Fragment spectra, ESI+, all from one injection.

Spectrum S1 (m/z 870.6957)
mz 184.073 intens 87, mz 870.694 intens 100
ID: Likely formula C50H96NO8P ([M+H]+, ion C50H97NO8P+). Likely class: Glycerophospholipids.

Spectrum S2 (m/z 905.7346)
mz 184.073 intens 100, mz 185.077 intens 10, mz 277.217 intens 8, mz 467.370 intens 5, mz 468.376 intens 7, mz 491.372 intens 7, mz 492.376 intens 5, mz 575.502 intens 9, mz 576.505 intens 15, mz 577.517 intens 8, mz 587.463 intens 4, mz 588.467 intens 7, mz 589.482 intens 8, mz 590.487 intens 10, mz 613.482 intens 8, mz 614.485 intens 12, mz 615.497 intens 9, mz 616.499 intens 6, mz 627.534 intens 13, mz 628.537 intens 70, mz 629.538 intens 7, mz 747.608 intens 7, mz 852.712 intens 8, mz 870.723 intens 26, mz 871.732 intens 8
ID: Unassigned.

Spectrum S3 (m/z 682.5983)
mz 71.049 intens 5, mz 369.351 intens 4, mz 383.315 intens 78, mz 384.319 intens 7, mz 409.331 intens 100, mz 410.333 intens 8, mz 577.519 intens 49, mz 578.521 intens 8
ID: Fragments: 577.519 C37H69O4+, 409.331 C25H45O4+, 383.315 C23H43O4+, 369.351 C27H45+, 71.049 C4H7O+. Likely formula C41H76O6 ([M+NH4]+, ion C41H80NO6+). Likely class: Glycerolipids.

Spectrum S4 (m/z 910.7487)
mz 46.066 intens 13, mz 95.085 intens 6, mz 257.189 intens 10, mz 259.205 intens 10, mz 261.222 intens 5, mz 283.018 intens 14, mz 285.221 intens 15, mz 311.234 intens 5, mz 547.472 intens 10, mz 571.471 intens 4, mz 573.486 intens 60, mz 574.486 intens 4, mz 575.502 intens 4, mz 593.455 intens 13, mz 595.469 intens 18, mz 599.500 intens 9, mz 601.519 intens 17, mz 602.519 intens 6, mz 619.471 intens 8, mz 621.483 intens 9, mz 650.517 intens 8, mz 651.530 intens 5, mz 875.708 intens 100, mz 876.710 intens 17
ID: Main product ions: 875.708 C57H95O6+, 601.519 C39H69O4+, 595.469 C39H63O4+, 593.455 C39H61O4+, 573.486 C37H65O4+, 285.221 C20H29O+. Likely formula C57H96O7 ([M+NH4]+, ion C57H100NO7+). Likely class: Glycerolipids.

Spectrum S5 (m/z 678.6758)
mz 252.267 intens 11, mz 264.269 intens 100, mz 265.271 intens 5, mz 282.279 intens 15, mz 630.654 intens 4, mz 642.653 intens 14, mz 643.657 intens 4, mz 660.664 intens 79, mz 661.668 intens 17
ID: Peaks explained: 660.664 C44H86NO2+, 642.653 C44H84NO+, 282.279 C18H36NO+, 264.269 C18H34N+. ceramide; Cer 18:1;O2/26:0; C44H87NO3; [M+H]+.

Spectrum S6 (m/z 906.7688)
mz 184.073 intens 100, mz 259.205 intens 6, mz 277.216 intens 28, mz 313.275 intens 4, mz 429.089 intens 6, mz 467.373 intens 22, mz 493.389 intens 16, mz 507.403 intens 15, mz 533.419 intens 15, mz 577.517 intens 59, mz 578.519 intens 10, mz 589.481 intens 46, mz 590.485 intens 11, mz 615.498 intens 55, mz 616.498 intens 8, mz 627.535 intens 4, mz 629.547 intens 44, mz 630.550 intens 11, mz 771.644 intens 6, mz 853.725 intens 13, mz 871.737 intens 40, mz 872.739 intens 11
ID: No annotation.

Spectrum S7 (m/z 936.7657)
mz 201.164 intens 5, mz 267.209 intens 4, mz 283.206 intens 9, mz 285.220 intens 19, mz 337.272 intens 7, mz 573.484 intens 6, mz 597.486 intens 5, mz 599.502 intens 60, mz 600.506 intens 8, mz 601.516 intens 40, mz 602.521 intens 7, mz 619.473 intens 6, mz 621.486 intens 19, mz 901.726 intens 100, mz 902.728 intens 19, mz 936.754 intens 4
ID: Peaks explained: 901.726 C59H97O6+, 599.502 C39H67O4+. C59H102NO7+ fits the precursor and fragments; [M+NH4]+ of C59H98O7. Structure not assigned.

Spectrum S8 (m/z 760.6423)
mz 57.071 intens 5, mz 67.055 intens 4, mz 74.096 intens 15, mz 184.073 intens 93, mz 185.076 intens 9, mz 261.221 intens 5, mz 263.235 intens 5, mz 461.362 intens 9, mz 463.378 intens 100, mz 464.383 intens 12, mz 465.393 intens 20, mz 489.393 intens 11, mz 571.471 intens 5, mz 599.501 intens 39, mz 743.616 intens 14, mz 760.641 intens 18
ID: Main product ions: 599.501 C39H67O4+, 465.393 C29H53O4+, 463.378 C29H51O4+. The ion is best explained as C47H86NO6+.

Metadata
Organism: Homo sapiens
Acquired on: 6545 Q-TOF LC/MS
Study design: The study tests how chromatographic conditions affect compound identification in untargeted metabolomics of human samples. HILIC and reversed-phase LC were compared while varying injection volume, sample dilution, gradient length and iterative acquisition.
This injection: dose: 30 uL injection
Dataset: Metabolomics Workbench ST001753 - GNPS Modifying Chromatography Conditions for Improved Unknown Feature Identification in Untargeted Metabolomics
